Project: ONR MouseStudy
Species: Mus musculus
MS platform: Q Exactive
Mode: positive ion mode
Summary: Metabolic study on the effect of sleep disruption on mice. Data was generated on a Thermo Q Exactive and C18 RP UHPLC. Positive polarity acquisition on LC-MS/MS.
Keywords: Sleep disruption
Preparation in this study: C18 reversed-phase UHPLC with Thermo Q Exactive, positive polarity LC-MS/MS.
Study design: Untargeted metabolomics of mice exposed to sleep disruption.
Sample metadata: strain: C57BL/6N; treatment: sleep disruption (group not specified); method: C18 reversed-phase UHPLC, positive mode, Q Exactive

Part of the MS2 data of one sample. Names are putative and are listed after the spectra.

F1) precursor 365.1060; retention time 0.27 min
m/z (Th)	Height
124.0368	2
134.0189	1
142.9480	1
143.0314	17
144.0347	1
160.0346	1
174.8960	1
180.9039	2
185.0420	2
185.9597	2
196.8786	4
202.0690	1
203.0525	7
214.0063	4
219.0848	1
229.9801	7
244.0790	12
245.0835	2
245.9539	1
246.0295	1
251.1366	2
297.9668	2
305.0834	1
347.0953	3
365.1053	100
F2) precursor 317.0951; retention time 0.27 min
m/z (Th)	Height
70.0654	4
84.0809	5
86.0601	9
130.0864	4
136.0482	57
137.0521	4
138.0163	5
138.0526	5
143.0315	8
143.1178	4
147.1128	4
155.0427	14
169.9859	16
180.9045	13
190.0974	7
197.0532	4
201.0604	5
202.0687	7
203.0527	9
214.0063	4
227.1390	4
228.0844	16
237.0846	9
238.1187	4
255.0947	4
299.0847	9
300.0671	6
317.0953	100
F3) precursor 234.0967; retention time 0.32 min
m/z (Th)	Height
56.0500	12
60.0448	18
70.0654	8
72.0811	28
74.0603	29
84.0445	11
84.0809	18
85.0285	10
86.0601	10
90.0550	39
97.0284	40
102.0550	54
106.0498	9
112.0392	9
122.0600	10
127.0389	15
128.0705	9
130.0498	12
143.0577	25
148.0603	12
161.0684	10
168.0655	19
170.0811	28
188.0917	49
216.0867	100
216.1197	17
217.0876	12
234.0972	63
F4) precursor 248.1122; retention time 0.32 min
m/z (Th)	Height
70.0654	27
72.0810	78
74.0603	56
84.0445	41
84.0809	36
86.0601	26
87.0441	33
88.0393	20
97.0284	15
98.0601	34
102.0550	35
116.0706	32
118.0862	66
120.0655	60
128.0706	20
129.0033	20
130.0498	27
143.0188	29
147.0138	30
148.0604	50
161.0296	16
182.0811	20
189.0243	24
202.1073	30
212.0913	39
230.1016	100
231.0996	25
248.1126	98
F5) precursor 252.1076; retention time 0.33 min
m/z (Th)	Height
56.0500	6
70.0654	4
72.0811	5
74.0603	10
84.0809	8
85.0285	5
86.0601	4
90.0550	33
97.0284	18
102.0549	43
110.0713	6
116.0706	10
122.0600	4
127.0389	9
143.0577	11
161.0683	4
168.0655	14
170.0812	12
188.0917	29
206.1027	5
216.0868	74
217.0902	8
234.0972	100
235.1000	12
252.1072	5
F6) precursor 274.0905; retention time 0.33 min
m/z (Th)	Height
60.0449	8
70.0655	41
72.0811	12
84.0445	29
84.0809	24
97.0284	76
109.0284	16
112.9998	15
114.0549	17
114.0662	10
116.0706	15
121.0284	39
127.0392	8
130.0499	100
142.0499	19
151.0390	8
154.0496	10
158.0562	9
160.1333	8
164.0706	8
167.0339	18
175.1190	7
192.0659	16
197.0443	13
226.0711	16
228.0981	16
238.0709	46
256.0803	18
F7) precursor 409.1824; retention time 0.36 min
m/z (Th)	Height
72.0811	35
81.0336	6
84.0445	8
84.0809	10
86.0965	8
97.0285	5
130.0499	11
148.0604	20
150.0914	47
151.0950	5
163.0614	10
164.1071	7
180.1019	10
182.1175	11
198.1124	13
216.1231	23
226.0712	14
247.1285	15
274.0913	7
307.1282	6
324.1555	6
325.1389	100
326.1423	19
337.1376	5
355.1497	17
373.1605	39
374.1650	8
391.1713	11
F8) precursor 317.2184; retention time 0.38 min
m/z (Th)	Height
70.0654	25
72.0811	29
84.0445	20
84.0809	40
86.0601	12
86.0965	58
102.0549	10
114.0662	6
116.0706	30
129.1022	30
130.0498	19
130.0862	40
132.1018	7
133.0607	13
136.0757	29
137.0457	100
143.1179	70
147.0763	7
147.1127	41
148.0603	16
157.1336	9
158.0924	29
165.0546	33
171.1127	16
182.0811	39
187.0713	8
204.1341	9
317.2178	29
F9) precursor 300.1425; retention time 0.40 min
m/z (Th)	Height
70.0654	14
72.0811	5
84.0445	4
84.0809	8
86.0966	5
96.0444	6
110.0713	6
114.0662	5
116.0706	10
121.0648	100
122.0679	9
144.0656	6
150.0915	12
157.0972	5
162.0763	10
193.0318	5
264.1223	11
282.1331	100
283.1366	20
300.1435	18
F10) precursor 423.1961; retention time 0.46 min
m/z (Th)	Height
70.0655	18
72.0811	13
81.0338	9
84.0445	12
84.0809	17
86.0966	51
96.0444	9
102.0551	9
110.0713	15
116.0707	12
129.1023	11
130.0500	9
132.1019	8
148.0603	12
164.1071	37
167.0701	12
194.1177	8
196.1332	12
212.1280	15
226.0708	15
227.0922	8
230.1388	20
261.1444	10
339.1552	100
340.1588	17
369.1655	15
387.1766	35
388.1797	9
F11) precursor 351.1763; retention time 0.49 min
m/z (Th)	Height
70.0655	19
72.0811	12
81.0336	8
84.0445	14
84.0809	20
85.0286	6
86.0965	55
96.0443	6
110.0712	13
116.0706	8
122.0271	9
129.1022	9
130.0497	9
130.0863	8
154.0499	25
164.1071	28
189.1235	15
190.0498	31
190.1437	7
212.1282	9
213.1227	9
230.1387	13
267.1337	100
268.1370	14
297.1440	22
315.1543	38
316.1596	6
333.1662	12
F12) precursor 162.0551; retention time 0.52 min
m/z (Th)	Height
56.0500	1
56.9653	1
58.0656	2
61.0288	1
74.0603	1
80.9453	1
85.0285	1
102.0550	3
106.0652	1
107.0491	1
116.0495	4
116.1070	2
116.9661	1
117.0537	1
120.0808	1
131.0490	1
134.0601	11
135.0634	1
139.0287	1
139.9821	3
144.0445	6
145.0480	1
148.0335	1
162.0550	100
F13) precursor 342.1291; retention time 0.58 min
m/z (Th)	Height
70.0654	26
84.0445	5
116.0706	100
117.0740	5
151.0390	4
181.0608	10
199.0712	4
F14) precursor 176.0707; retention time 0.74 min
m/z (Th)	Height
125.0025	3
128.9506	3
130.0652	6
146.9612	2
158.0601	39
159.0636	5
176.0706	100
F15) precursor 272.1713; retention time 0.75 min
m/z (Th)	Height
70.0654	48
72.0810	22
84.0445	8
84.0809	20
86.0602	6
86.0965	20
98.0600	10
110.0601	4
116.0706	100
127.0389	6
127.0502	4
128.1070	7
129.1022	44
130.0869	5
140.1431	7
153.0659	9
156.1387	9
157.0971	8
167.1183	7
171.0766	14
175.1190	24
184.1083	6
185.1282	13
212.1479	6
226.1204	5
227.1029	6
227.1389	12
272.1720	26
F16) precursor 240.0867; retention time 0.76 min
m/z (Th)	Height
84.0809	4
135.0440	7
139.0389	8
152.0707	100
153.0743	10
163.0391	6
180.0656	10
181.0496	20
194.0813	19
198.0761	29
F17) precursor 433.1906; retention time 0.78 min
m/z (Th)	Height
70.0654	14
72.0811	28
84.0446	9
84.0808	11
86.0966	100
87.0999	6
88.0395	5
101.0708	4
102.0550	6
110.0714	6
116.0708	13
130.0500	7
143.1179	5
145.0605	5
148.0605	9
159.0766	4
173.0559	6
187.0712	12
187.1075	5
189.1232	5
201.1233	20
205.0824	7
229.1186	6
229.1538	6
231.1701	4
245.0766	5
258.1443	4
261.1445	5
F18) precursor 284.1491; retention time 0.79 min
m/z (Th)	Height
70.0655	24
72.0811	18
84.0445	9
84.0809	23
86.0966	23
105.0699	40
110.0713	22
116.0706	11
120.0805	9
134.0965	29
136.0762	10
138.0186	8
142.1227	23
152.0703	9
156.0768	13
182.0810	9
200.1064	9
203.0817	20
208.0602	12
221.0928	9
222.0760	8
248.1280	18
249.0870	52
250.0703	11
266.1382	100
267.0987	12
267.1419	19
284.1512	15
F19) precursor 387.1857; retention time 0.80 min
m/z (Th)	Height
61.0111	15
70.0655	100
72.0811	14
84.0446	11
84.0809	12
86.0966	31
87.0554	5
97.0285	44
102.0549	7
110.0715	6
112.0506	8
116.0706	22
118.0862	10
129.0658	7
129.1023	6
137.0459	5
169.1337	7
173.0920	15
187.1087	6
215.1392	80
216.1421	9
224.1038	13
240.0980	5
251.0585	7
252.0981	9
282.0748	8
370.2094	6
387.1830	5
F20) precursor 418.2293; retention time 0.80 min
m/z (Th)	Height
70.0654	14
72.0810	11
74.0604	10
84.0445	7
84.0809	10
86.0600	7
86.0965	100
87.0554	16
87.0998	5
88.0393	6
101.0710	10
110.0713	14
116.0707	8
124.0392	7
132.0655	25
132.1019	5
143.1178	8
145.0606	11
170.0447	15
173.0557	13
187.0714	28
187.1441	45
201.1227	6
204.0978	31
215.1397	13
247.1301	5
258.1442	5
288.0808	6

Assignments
F1 (365.1060): Likely formula C12H22O11 ([M+Na]+, ion C12H22NaO11+).
Possible structures for C12H22O11 [M+Na]+ (probability): Kojibiose, O=CC(OC1OC(CO)C(O)C(O)C1O)C(O)C(O)C(O)CO (18%); O=CC(OC(C=O)C(O)C(O)C(O)CO)C(O)C(O)C(O)CO (7%); not listed (75%)
Peak formulas, by exact mass: 143.0314: C4H8NaO4+; 185.0420: C6H10NaO5+; 203.0525: C6H12NaO6+; 219.0848: C7H16NaO6+; 305.0834: C10H18NaO9+; 347.0953: C12H20NaO10+; 365.1053: precursor
F2 (317.0951): Likely formula C10H18N2O8 ([M+Na]+, ion C10H18N2NaO8+). (p = 0.99).
Possible structures for C10H18N2O8 [M+Na]+ (probability): NC(=O)CC(NC(C=O)C(O)C(O)C(O)CO)C(=O)O (in silico) (9%); NC(=O)CC(NC1OC(CO)C(O)C(O)C1O)C(=O)O (6%); NC(=O)CC(N=CC(O)C(O)C(O)C(O)CO)C(=O)O (5%); NC(=O)CC(NC1(CO)OC(CO)C(O)C1O)C(=O)O (4%); NC(CC(=O)NC1OC(CO)C(O)C(O)C1O)C(=O)O (3%); not listed (73%)
Peak formulas, by exact mass: 70.0654: C4H8N+; 84.0809: C5H10N+; 86.0601: C4H8NO+; 130.0864: C6H12NO2+; 138.0163: C4H5NNaO3+; 143.0315: C4H8NaO4+; 143.1178: C7H15N2O+; 147.1128: C6H15N2O2+; 155.0427: C4H8N2NaO3+; 197.0532: C6H10N2NaO4+; 201.0604: C5H13O8+; 202.0687: C6H13NNaO5+; 203.0527: C6H12NaO6+; 228.0844: C8H15NNaO5+; 237.0846: C9H14N2NaO4+; 255.0947: C9H16N2NaO5+; 299.0847: C10H16N2NaO7+; 317.0953: precursor
F3 (234.0967): Ion formula C9H16NO6+; adduct and structure open. Class: Carboxylic acids and derivatives.
Peak formulas, by exact mass: 56.0500: C3H6N+; 60.0448: C2H6NO+; 70.0654: C4H8N+; 72.0811: C4H10N+; 74.0603: C3H8NO+; 84.0445: C4H6NO+; 84.0809: C5H10N+; 85.0285: C4H5O2+; 86.0601: C4H8NO+; 90.0550: C3H8NO2+; 97.0284: C5H5O2+; 102.0550: C4H8NO2+; 106.0498: C3H8NO3+; 112.0392: C5H6NO2+; 122.0600: C7H8NO+; 127.0389: C6H7O3+; 128.0705: C6H10NO2+; 130.0498: C5H8NO3+; 148.0603: C5H10NO4+; 168.0655: C8H10NO3+; 170.0811: C8H12NO3+; 188.0917: C8H14NO4+; 216.0867: C9H14NO5+; 234.0972: precursor
F4 (248.1122): Likely formula C10H17NO6 ([M+H]+, ion C10H18NO6+). (p = 0.97).
Peak formulas, by exact mass: 70.0654: C4H8N+; 72.0810: C4H10N+; 74.0603: C3H8NO+; 84.0445: C4H6NO+; 84.0809: C5H10N+; 86.0601: C4H8NO+; 87.0441: C4H7O2+; 88.0393: C3H6NO2+; 97.0284: C5H5O2+; 98.0601: C5H8NO+; 102.0550: C4H8NO2+; 116.0706: C5H10NO2+; 118.0862: C5H12NO2+; 120.0655: C4H10NO3+; 128.0706: C6H10NO2+; 130.0498: C5H8NO3+; 148.0604: C5H10NO4+; 182.0811: C9H12NO3+; 202.1073: C9H16NO4+; 212.0913: C10H14NO4+; 230.1016: C10H16NO5+; 248.1126: precursor
F5 (252.1076): Level 3: related to the [M+H]+ ion of a known compound, CC(C)CC(NC(C=O)C(O)C(O)C(O)CO)C(=O)O, with -C3H6 (-42.0470 Da). So [M+H]+ of C9H17NO7. The formula is firmer than the structure.
Peak formulas, by exact mass: 70.0654: C4H8N+; 85.0285: C4H5O2+; 86.0601: C4H8NO+; 90.0550: C3H8NO2+; 97.0284: C5H5O2+; 116.0706: C5H10NO2+; 122.0600: C7H8NO+; 127.0389: C6H7O3+; 168.0655: C8H10NO3+; 170.0812: C8H12NO3+; 188.0917: C8H14NO4+; 206.1027: C8H16NO5+; 216.0868: C9H14NO5+; 234.0972: C9H16NO6+; 252.1072: precursor
F6 (274.0905): Likely formula C9H17NO7 ([M+Na]+, ion C9H17NNaO7+). Class: Carboxylic acids and derivatives. This ion alone may not settle the call.
Peak formulas, by exact mass: 60.0449: C2H6NO+; 70.0655: C4H8N+; 72.0811: C4H10N+; 84.0445: C4H6NO+; 84.0809: C5H10N+; 97.0284: C5H5O2+; 109.0284: C6H5O2+; 114.0549: C5H8NO2+; 116.0706: C5H10NO2+; 121.0284: C7H5O2+; 127.0392: C6H7O3+; 130.0499: C5H8NO3+; 142.0499: C6H8NO3+; 151.0390: C8H7O3+; 154.0496: C7H8NO3+; 167.0339: C8H7O4+; 197.0443: C9H9O5+; 256.0803: C9H15NNaO6+
F7 (409.1824): Likely formula C16H28N2O10 ([M+H]+, ion C16H29N2O10+). Class: Carboxylic acids and derivatives.
Possible structures for C16H28N2O10 [M+H]+ (probability): N-(1-deoxyfructos-1-yl)-valyl-glutamate, CC(C)C(NCC1(O)OCC(O)C(O)C1O)C(=O)NC(CCC(=O)O)C(=O)O (11%); N-(1-deoxyfructos-1-yl)-isoleucyl-aspartate, CCC(C)C(NCC1(O)OCC(O)C(O)C1O)C(=O)NC(CC(=O)O)C(=O)O (3%); CC(C)C(NCC(=O)C(O)C(O)C(O)CO)C(=O)NC(CCC(=O)O)C(=O)O (in silico) (3%); not listed (83%)
Peak formulas, by exact mass: 72.0811: C4H10N+; 81.0336: C5H5O+; 84.0445: C4H6NO+; 84.0809: C5H10N+; 86.0965: C5H12N+; 97.0285: C5H5O2+; 130.0499: C5H8NO3+; 148.0604: C5H10NO4+; 150.0914: C9H12NO+; 164.1071: C10H14NO+; 180.1019: C10H14NO2+; 182.1175: C10H16NO2+; 198.1124: C10H16NO3+; 216.1231: C10H18NO4+; 247.1285: C10H19N2O5+; 274.0913: C11H16NO7+; 307.1282: C15H19N2O5+; 325.1389: C15H21N2O6+; 355.1497: C16H23N2O7+; 373.1605: C16H25N2O8+; 391.1713: C16H27N2O9+
F8 (317.2184): Likely formula C14H28N4O4 ([M+H]+, ion C14H29N4O4+). Class: Polypeptides. (p = 0.99).
Possible structures for C14H28N4O4 [M+H]+ (probability): glycylisoleucyllysine, CCC(C)C(NC(=O)CN)C(=O)NC(CCCCN)C(=O)O (6%); leucylglycyllysine, CC(C)CC(N)C(=O)NCC(=O)NC(CCCCN)C(=O)O (3%); isoleucylglycyllysine, CCC(C)C(N)C(=O)NCC(=O)NC(CCCCN)C(=O)O (3%); not listed (88%)
Peak formulas, by exact mass: 70.0654: C4H8N+; 72.0811: C4H10N+; 84.0445: C4H6NO+; 84.0809: C5H10N+; 86.0601: C4H8NO+; 86.0965: C5H12N+; 102.0549: C4H8NO2+; 114.0662: C4H8N3O+; 116.0706: C5H10NO2+; 129.1022: C6H13N2O+; 130.0498: C5H8NO3+; 130.0862: C6H12NO2+; 132.1018: C6H14NO2+; 133.0607: C4H9N2O3+; 136.0757: C8H10NO+; 137.0457: C5H5N4O+; 143.1179: C7H15N2O+; 147.0763: C5H11N2O3+; 147.1127: C6H15N2O2+; 148.0603: C5H10NO4+; 157.1336: C8H17N2O+; 158.0924: C6H12N3O2+; 165.0546: C9H9O3+; 171.1127: C8H15N2O2+; 187.0713: C7H11N2O4+; 204.1341: C8H18N3O3+; 317.2178: precursor
F9 (300.1425): Likely formula C14H21NO6 ([M+H]+, ion C14H22NO6+). (p = 0.95).
Possible structures for C14H21NO6 [M+H]+ (probability): Oc1ccc(CCNCC2(O)OCC(O)C(O)C2O)cc1 (in silico) (6%); OCC1OC(O)(CNCCc2ccc(O)cc2)C(O)C1O (in silico) (5%); not listed (89%)
Peak formulas, by exact mass: 70.0654: C4H8N+; 72.0811: C4H10N+; 84.0445: C4H6NO+; 84.0809: C5H10N+; 86.0966: C5H12N+; 96.0444: C5H6NO+; 116.0706: C5H10NO2+; 121.0648: C8H9O+; 144.0656: C6H10NO3+; 150.0915: C9H12NO+; 162.0763: C6H12NO4+; 264.1223: C14H18NO4+; 282.1331: C14H20NO5+; 300.1435: precursor
F10 (423.1961): Likely formula C17H30N2O10 ([M+H]+, ion C17H31N2O10+). Class: Carboxylic acids and derivatives. (p = 0.94).
Possible structures for C17H30N2O10 [M+H]+ (probability): N-Fructosyl isoleucylglutamate, CCC(C)C(NCC1(O)OCC(O)C(O)C1O)C(=O)NC(CCC(=O)O)C(=O)O (14%); CC(C)CC(NCC(=O)C(O)C(O)C(O)CO)C(=O)NC(CCC(=O)O)C(=O)O (in silico) (10%); not listed (76%)
Peak formulas, by exact mass: 70.0655: C4H8N+; 72.0811: C4H10N+; 81.0338: C5H5O+; 84.0445: C4H6NO+; 84.0809: C5H10N+; 86.0966: C5H12N+; 96.0444: C5H6NO+; 102.0551: C4H8NO2+; 116.0707: C5H10NO2+; 129.1023: C6H13N2O+; 130.0500: C5H8NO3+; 132.1019: C6H14NO2+; 148.0603: C5H10NO4+; 164.1071: C10H14NO+; 167.0701: C9H11O3+; 194.1177: C11H16NO2+; 196.1332: C11H18NO2+; 212.1280: C11H18NO3+; 226.0708: C10H12NO5+; 227.0922: C11H15O5+; 230.1388: C11H20NO4+; 261.1444: C11H21N2O5+; 339.1552: C16H23N2O6+; 369.1655: C17H25N2O7+; 387.1766: C17H27N2O8+
F11 (351.1763): Likely formula C14H26N2O8 ([M+H]+, ion C14H27N2O8+). Class: Carboxylic acids and derivatives. (p = 0.95).
Possible structures for C14H26N2O8 [M+H]+ (probability): CC(C)CC(NCC(=O)C(O)C(O)C(O)CO)C(=O)NCC(=O)O (in silico) (10%); CC(C)CC(NC(C=O)C(O)C(O)C(O)CO)C(=O)NCC(=O)O (in silico) (3%); not listed (87%)
Peak formulas, by exact mass: 70.0655: C4H8N+; 72.0811: C4H10N+; 81.0336: C5H5O+; 84.0445: C4H6NO+; 84.0809: C5H10N+; 85.0286: C4H5O2+; 86.0965: C5H12N+; 96.0443: C5H6NO+; 116.0706: C5H10NO2+; 129.1022: C6H13N2O+; 130.0497: C5H8NO3+; 130.0863: C6H12NO2+; 154.0499: C7H8NO3+; 164.1071: C10H14NO+; 189.1235: C8H17N2O3+; 190.0498: C10H8NO3+; 190.1437: C9H20NO3+; 212.1282: C11H18NO3+; 213.1227: C10H17N2O3+; 230.1387: C11H20NO4+; 267.1337: C13H19N2O4+; 297.1440: C14H21N2O5+; 315.1543: C14H23N2O6+; 333.1662: C14H25N2O7+
F12 (162.0551): Ion formula C9H8NO2+; adduct and structure open. (p = 1.00).
Peak formulas, by exact mass: 85.0285: C4H5O2+; 106.0652: C7H8N+; 107.0491: C7H7O+; 116.0495: C8H6N+; 134.0601: C8H8NO+; 144.0445: C9H6NO+; 162.0550: precursor
F13 (342.1291): Likely formula C14H19N3O7 ([M+H]+, ion C14H20N3O7+).
Possible structures (probability): O=C(O)CC(NC(=O)C1CCC(=O)N1)C(=O)N1CCCC1C(=O)O as [M+H]+ (in silico) (21%); Glu-Asp-Pro, NC(CCC(=O)O)C(=O)NC(CC(=O)O)C(=O)N1CCCC1C(=O)O as [M+H-H2O]+ (3%); not listed (76%)
Peak formulas, by exact mass: 70.0654: C4H8N+; 84.0445: C4H6NO+; 116.0706: C5H10NO2+; 151.0390: C8H7O3+; 181.0608: C8H9N2O3+; 199.0712: C8H11N2O4+
F14 (176.0707): Likely formula C10H9NO2 ([M+H]+, ion C10H10NO2+). (p = 0.95).
Peak formulas, by exact mass: 130.0652: C9H8N+; 158.0601: C10H8NO+; 176.0706: precursor
F15 (272.1713): Likely formula C11H21N5O3 ([M+H]+, ion C11H22N5O3+). Class: Carboxylic acids and derivatives. (p = 0.92).
Peak formulas, by exact mass: 70.0654: C4H8N+; 72.0810: C4H10N+; 84.0445: C4H6NO+; 84.0809: C5H10N+; 86.0602: C4H8NO+; 86.0965: C5H12N+; 98.0600: C5H8NO+; 110.0601: C6H8NO+; 116.0706: C5H10NO2+; 127.0389: C6H7O3+; 127.0502: C5H7N2O2+; 128.1070: C7H14NO+; 129.1022: C6H13N2O+; 130.0869: C6H12NO2+; 140.1431: C9H18N+; 153.0659: C7H9N2O2+; 156.1387: C9H18NO+; 157.0971: C7H13N2O2+; 167.1183: C9H15N2O+; 171.0766: C7H11N2O3+; 175.1190: C6H15N4O2+; 184.1083: C8H14N3O2+; 185.1282: C9H17N2O2+; 272.1720: precursor
F16 (240.0867): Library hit: N-Acetyl-3-hydroxy-L-tyrosine; C11H13NO5; [M+H]+; CC(=O)NC(Cc1ccc(O)c(O)c1)C(=O)O. Belongs to Organic acids and derivatives > Carboxylic acids and derivatives.
Peak formulas, by exact mass: 84.0809: C5H10N+; 135.0440: C8H7O2+; 139.0389: C7H7O3+; 152.0707: C8H10NO2+; 163.0391: C9H7O3+; 180.0656: C9H10NO3+; 181.0496: C9H9O4+ (piece *C(Cc1ccc(O)c(O)c1)C(=O)O); 194.0813: C10H12NO3+; 198.0761: C9H12NO4+
F17 (433.1906): Likely formula C17H28N4O9 ([M+H]+, ion C17H29N4O9+). Class: Polypeptides.
Peak formulas, by exact mass: 70.0654: C4H8N+; 72.0811: C4H10N+; 84.0446: C4H6NO+; 84.0808: C5H10N+; 86.0966: C5H12N+; 88.0395: C3H6NO2+; 101.0708: C4H9N2O+; 102.0550: C4H8NO2+; 110.0714: C5H8N3+; 116.0708: C5H10NO2+; 130.0500: C5H8NO3+; 143.1179: C7H15N2O+; 145.0605: C5H9N2O3+; 148.0605: C5H10NO4+; 159.0766: C6H11N2O3+; 173.0559: C6H9N2O4+; 187.0712: C7H11N2O4+; 187.1075: C8H15N2O3+; 189.1232: C8H17N2O3+; 201.1233: C9H17N2O3+; 205.0824: C7H13N2O5+; 229.1186: C10H17N2O4+; 229.1538: C11H21N2O3+; 231.1701: C11H23N2O3+; 245.0766: C9H13N2O6+; 258.1443: C11H20N3O4+; 261.1445: C11H21N2O5+
F18 (284.1491): Likely formula C14H21NO5 ([M+H]+, ion C14H22NO5+). (p = 0.93).
Peak formulas, by exact mass: 70.0655: C4H8N+; 72.0811: C4H10N+; 84.0445: C4H6NO+; 84.0809: C5H10N+; 86.0966: C5H12N+; 105.0699: C8H9+; 116.0706: C5H10NO2+; 120.0805: C8H10N+; 134.0965: C9H12N+; 136.0762: C8H10NO+; 138.0186: C6H4NO3+; 142.1227: C8H16NO+; 152.0703: C8H10NO2+; 182.0810: C9H12NO3+; 200.1064: C13H14NO+; 222.0760: C11H12NO4+; 248.1280: C14H18NO3+; 266.1382: C14H20NO4+; 284.1512: precursor
F19 (387.1857): Likely formula C16H26N4O7 ([M+H]+, ion C16H27N4O7+). Class: Polypeptides. (p = 0.94).
Possible structures for C16H26N4O7 [M+H]+ (probability): CC(C)C(NC(=O)C1CCCN1C(=O)CNC(=O)C(N)CC(=O)O)C(=O)O (in silico) (19%); not listed (81%)
Peak formulas, by exact mass: 70.0655: C4H8N+; 72.0811: C4H10N+; 84.0446: C4H6NO+; 84.0809: C5H10N+; 86.0966: C5H12N+; 87.0554: C3H7N2O+; 97.0285: C5H5O2+; 102.0549: C4H8NO2+; 110.0715: C5H8N3+; 112.0506: C4H6N3O+; 116.0706: C5H10NO2+; 118.0862: C5H12NO2+; 129.0658: C5H9N2O2+; 129.1023: C6H13N2O+; 137.0459: C5H5N4O+; 169.1337: C9H17N2O+; 173.0920: C7H13N2O3+; 187.1087: C8H15N2O3+; 215.1392: C10H19N2O3+; 224.1038: C10H14N3O3+; 240.0980: C10H14N3O4+; 252.0981: C11H14N3O4+; 387.1830: precursor
F20 (418.2293): Likely formula C17H31N5O7 ([M+H]+, ion C17H32N5O7+). Class: Polypeptides.
Possible structures for C17H31N5O7 [M+H]+ (probability): CC(C)CC(NC(=O)C(N)C(C)O)C(=O)NC(CC(N)=O)C(=O)NC(C)C(=O)O (in silico) (10%); CCC(C)C(NC(=O)C(N)C(C)O)C(=O)NC(CC(N)=O)C(=O)NC(C)C(=O)O (in silico) (4%); not listed (86%)
Peak formulas, by exact mass: 70.0654: C4H8N+; 72.0810: C4H10N+; 74.0604: C3H8NO+; 84.0445: C4H6NO+; 84.0809: C5H10N+; 86.0600: C4H8NO+; 86.0965: C5H12N+; 87.0554: C3H7N2O+; 88.0393: C3H6NO2+; 101.0710: C4H9N2O+; 110.0713: C5H8N3+; 116.0707: C5H10NO2+; 124.0392: C6H6NO2+; 132.0655: C5H10NO3+; 132.1019: C6H14NO2+; 143.1178: C7H15N2O+; 145.0606: C5H9N2O3+; 170.0447: C7H8NO4+; 173.0557: C6H9N2O4+; 187.0714: C7H11N2O4+; 187.1441: C9H19N2O2+; 201.1227: C9H17N2O3+; 204.0978: C7H14N3O4+; 215.1397: C10H19N2O3+; 247.1301: C10H19N2O5+; 258.1442: C11H20N3O4+
